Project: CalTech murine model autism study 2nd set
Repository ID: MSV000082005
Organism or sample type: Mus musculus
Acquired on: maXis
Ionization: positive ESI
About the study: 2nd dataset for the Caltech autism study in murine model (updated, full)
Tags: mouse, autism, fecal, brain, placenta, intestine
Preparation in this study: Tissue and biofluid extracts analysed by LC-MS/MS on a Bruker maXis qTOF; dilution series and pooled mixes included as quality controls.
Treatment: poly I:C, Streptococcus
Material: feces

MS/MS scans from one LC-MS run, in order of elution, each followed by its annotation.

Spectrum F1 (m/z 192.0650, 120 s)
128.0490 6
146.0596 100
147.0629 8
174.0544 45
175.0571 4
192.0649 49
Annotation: Peaks explained: 174.0544 C10H8NO2+, 146.0596 C9H8NO+, 128.0490 C9H6N+. The ion is C10H10NO3+. Class: Indoles and derivatives.

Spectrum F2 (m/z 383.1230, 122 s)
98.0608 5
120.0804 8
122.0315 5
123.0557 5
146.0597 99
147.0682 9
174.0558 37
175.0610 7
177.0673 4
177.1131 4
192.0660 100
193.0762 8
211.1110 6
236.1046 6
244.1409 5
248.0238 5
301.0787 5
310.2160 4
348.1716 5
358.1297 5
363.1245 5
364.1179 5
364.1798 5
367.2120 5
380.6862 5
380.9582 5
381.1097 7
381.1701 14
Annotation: Assigned ions: 192.0660 C10H10NO3+, 146.0597 C9H8NO+. The ion is C20H19N2O6+.

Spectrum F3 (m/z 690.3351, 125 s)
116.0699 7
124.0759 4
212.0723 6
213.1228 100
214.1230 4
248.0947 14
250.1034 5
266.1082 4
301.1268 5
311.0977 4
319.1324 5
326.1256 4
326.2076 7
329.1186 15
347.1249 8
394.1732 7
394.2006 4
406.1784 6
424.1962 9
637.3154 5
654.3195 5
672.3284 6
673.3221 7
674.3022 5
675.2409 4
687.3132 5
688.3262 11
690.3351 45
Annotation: Main product ions: 329.1186 C20H14FN4+, 213.1228 C10H17N2O3+. Formula only (level 4): C37H42F3N7O3, [M+H]+.

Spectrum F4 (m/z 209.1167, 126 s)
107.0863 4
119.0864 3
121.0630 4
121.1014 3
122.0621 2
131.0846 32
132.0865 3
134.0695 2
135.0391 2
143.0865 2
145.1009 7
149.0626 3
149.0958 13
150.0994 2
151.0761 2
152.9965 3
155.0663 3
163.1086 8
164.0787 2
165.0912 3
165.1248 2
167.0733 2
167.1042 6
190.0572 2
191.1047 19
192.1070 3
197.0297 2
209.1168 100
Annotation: The ion is C12H17O3+.
Candidates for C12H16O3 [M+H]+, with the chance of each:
Oudenone, CCCC1CCC(=C2C(=O)CCC2=O)O1 0.15
other 0.85

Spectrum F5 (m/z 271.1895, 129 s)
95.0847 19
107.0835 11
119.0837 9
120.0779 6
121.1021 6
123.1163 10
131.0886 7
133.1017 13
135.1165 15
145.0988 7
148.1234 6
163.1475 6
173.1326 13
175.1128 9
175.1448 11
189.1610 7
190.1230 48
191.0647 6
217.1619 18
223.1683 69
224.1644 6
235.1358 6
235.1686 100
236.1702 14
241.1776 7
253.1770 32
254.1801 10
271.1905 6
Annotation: The ion is C15H27O4+. This ion alone may not settle the call.

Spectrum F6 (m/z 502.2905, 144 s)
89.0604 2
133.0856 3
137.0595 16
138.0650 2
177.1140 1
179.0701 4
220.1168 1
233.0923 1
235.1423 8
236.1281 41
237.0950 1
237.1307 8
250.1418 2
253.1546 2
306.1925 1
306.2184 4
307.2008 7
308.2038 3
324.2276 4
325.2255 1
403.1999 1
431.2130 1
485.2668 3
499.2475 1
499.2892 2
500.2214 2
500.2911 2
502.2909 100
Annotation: Fragments: 324.2276 C17H30N3O3+, 307.2008 C17H27N2O3+, 253.1546 C13H21N2O3+, 236.1281 C13H18NO3+, 179.0701 C10H11O3+, 137.0595 C8H9O2+. Ion C27H40N3O6+, likely [M+H]+ of C27H39N3O6; structure open. Class: Phenols.
Candidates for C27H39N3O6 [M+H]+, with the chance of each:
COc1cc(CCC(=O)NCCCCNCCCNC(=O)CCc2ccc(O)c(OC)c2)ccc1O (in silico) 0.20
COc1ccc(CCC(=O)NCCCCNCCCNC(=O)CCc2ccc(OC)c(O)c2)cc1O (in silico) 0.04
other 0.76

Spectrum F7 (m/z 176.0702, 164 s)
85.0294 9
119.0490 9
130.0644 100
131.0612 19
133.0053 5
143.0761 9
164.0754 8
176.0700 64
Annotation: Fragments: 130.0644 C9H8N+, 119.0490 C8H7O+. Ion C10H10NO2+, likely [M+H]+ of C10H9NO2; structure open.
Candidates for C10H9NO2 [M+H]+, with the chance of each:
Indole-3-acetic acid, O=C(O)Cc1c[nH]c2ccccc12 0.34
other 0.66

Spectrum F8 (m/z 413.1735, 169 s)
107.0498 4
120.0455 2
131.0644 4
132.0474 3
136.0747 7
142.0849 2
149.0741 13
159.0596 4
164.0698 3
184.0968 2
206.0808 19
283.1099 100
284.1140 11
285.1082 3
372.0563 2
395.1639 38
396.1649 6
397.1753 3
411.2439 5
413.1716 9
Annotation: Peaks explained: 395.1639 C19H27N2O5S+, 283.1099 C13H19N2O3S+, 206.0808 C11H12NO3+, 149.0741 C5H13N2OS+, 136.0747 C8H10NO+. Ion C19H29N2O6S+, likely [M+H]+ of C19H28N2O6S; structure open.
Candidates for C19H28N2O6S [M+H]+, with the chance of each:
CC(C)(CO)C(O)C(=O)NCCC(=O)NCCSC(=O)Cc1ccc(O)cc1 (in silico) 0.19
other 0.81

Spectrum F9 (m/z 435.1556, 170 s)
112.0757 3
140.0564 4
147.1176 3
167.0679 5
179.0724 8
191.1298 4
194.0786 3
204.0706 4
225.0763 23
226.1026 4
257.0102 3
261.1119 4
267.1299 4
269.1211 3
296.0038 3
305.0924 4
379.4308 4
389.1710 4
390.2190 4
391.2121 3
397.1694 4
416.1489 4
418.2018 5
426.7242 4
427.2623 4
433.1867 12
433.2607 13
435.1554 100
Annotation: Ion C19H28N2NaO6S+, likely [M+Na]+ of C19H28N2O6S; structure open. This ion alone may not settle the call.

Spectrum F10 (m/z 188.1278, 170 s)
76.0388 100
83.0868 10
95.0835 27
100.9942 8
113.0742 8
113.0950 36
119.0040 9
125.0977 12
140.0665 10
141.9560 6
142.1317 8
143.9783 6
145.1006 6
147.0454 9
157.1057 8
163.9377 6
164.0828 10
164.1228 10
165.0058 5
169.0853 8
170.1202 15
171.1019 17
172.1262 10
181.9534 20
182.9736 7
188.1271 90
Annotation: Assigned ions: 171.1019 C9H15O3+, 113.0950 C7H13O+, 76.0388 C2H6NO2+. Ion C9H18NO3+, likely [M+H]+ of C9H17NO3; structure open. Class: Carboxylic acids and derivatives.
Candidates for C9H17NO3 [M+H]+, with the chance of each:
N-Heptanoylglycine, CCCCCCC(=O)NCC(=O)O 0.43
4-methylhexanoylglycine, CCC(C)CCC(=O)NCC(=O)O 0.05
CC(C)CCCC(=O)NCC(=O)O (in silico) 0.03
other 0.49

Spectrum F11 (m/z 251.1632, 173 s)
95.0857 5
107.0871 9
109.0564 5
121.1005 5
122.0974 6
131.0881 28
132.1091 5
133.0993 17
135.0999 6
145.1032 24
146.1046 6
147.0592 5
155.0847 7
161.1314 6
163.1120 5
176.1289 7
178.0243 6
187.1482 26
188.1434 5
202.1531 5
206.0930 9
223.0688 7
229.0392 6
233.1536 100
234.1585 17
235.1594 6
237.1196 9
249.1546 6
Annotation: Fragment formulas: 233.1536 C15H21O2+, 187.1482 C14H19+, 161.1314 C12H17+, 155.0847 C12H11+. The ion is C15H23O3+.

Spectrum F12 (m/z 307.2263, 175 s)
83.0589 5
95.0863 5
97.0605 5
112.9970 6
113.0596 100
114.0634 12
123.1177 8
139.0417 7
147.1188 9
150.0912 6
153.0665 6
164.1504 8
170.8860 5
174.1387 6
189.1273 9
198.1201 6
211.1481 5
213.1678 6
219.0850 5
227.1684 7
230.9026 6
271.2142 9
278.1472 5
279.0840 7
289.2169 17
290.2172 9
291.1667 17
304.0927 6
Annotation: Fragments: 289.2169 C19H29O2+, 211.1481 C16H19+, 189.1273 C13H17O+, 113.0596 C6H9O2+. The ion is C19H31O3+.
Candidates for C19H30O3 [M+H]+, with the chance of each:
Oxandrolone, CC12COC(=O)CC1CCC1C2CCC2(C)C1CCC2(C)O 0.25
other 0.75

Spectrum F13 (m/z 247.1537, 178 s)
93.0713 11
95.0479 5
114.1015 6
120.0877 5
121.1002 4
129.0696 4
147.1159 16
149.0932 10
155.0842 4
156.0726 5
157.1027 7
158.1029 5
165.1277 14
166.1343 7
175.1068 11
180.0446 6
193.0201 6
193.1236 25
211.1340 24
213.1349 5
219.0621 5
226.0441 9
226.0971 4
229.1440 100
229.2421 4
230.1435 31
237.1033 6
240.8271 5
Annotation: The ion is C12H23O5+. This ion alone may not settle the call.

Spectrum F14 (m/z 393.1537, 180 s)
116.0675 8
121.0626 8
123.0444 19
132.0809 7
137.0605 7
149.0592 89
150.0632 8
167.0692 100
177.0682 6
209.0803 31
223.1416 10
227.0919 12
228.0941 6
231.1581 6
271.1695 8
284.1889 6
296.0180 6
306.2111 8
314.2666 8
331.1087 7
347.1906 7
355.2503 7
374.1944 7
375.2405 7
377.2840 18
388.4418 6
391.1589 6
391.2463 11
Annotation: Main product ions: 271.1695 C18H23O2+, 227.0919 C11H15O5+, 209.0803 C11H13O4+, 167.0692 C9H11O3+, 149.0592 C9H9O2+, 123.0444 C7H7O2+. The ion is C20H25O8+.

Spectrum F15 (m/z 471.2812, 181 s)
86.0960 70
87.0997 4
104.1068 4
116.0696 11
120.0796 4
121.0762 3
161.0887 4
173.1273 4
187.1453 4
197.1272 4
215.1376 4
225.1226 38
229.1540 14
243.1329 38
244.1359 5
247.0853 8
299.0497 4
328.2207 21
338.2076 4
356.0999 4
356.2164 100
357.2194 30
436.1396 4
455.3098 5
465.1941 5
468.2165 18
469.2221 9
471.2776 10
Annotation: Fragments: 356.2164 C17H30N3O5+, 86.0960 C5H12N+. Ion C22H39N4O7+, likely [M+H]+ of C22H38N4O7; structure open.

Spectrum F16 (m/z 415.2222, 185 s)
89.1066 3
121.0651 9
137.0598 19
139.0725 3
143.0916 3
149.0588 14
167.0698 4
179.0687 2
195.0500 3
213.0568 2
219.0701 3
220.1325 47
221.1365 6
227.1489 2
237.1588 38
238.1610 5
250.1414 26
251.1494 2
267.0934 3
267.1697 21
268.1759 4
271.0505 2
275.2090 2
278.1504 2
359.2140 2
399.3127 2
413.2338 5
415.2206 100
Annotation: Fragment formulas: 237.1588 C13H21N2O2+, 220.1325 C13H18NO2+. Ion C23H31N2O5+, likely [M+H]+ of C23H30N2O5; structure open. Class: Phenols.
Candidates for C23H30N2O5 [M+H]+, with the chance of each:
COc1cc(CCC(=O)NCCCCNC(=O)CCc2ccc(O)cc2)ccc1O (in silico) 0.20
other 0.80

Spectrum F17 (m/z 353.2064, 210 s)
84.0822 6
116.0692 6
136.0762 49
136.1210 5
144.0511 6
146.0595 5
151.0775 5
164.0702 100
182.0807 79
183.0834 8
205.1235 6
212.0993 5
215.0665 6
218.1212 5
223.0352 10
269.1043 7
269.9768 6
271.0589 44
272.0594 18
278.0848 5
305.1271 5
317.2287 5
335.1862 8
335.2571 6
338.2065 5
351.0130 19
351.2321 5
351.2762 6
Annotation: Fragment formulas: 215.0665 C8H11N2O5+, 182.0807 C9H12NO3+, 164.0702 C9H10NO2+, 146.0595 C9H8NO+, 136.0762 C8H10NO+. The ion is C18H29N2O5+.

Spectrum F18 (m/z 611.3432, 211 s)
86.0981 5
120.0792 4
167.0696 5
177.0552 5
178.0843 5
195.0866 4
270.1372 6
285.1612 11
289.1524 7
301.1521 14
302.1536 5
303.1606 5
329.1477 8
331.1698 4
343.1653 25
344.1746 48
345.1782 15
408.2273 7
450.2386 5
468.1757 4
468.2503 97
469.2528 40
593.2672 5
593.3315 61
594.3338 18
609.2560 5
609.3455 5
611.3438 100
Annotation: Assigned ions: 593.3315 C33H45N4O6+, 344.1746 C22H22N3O+, 343.1653 C19H23N2O4+. Ion C33H47N4O7+, likely [M+H]+ of C33H46N4O7; structure open. Class: Tetrapyrroles and derivatives.
Candidates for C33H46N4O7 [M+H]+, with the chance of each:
CCC1C(C=C2NC(Cc3[nH]c(CC4NC(=O)C(C(C)O)=C4C)c(C)c3CCC(=O)O)=C(CCC(=O)O)C2C)NC(=O)C1C 0.06
CC=C1C(O)NC(Cc2[nH]c(C=c3[nH]c(=C(O)C4NC(=O)C(C)C4CC)c(C)c3CCC(=O)O)c(CCC(=O)O)c2C)C1C 0.06
other 0.88

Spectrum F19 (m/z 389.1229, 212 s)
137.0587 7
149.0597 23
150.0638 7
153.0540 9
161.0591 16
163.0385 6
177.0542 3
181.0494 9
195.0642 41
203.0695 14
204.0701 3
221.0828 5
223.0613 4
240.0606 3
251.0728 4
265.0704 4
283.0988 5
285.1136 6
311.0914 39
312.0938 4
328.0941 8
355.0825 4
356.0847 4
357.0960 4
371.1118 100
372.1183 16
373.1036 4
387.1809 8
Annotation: Ion C20H21O8+, likely [M+H]+ of C20H20O8; structure open.

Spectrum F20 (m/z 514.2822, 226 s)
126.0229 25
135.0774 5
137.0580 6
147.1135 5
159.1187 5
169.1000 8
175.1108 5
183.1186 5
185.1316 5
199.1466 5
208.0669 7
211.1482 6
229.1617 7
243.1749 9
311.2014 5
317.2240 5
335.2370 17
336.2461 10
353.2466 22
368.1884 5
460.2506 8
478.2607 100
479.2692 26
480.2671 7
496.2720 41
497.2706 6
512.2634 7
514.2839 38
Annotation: Peaks explained: 496.2720 C26H42NO6S+, 478.2607 C26H40NO5S+, 460.2506 C26H38NO4S+, 353.2466 C24H33O2+, 335.2370 C24H31O+, 243.1749 C17H23O+. Ion C26H44NO7S+, likely [M+H]+ of C26H43NO7S; structure open. Class: Steroids and steroid derivatives.
Candidates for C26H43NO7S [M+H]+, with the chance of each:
7-oxo-taurodeoxycholate, CC(CCC(=O)NCCS(=O)(=O)O)C1CCC2C3C(=O)CC4CC(O)CCC4(C)C3CC(O)C12C 0.29
CC(CCC(=O)NCCS(=O)(=O)O)C1CCC2C3C(=O)C(O)C4CC(O)CCC4(C)C3CCC12C (in silico) 0.04
other 0.67

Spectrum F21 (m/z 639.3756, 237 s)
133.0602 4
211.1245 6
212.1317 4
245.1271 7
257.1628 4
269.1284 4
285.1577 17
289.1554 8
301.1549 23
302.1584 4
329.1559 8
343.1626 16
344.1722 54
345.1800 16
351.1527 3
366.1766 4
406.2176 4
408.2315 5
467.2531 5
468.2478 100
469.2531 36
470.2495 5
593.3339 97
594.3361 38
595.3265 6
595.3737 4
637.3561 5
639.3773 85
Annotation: Assigned ions: 468.2478 C26H34N3O5+, 345.1800 C19H25N2O4+, 301.1549 C17H21N2O3+. Ion C35H51N4O7+, likely [M+H]+ of C35H50N4O7; structure open. Class: Tetrapyrroles and derivatives.

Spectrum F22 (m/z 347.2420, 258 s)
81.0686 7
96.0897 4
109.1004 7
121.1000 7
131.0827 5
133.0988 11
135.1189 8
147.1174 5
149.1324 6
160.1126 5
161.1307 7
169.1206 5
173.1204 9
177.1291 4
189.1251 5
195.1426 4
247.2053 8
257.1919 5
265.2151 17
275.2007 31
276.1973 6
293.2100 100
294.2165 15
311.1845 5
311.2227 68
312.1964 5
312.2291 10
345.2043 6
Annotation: Assigned ions: 293.2100 C18H29O3+, 275.2007 C18H27O2+, 265.2151 C17H29O2+. Ion C18H35O6+, likely [M+H]+ of C18H34O6; structure open. Class: Fatty Acyls.
Candidates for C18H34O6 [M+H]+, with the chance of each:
Phloionic acid, O=C(O)CCCCCCCC(O)C(O)CCCCCCCC(=O)O 0.46
13-(2,3-dihydroxycyclopentyl)-6,7-dihydroxytridecanoic acid, O=C(O)CCCCC(O)C(O)CCCCCCC1CCC(O)C1O 0.03
other 0.51
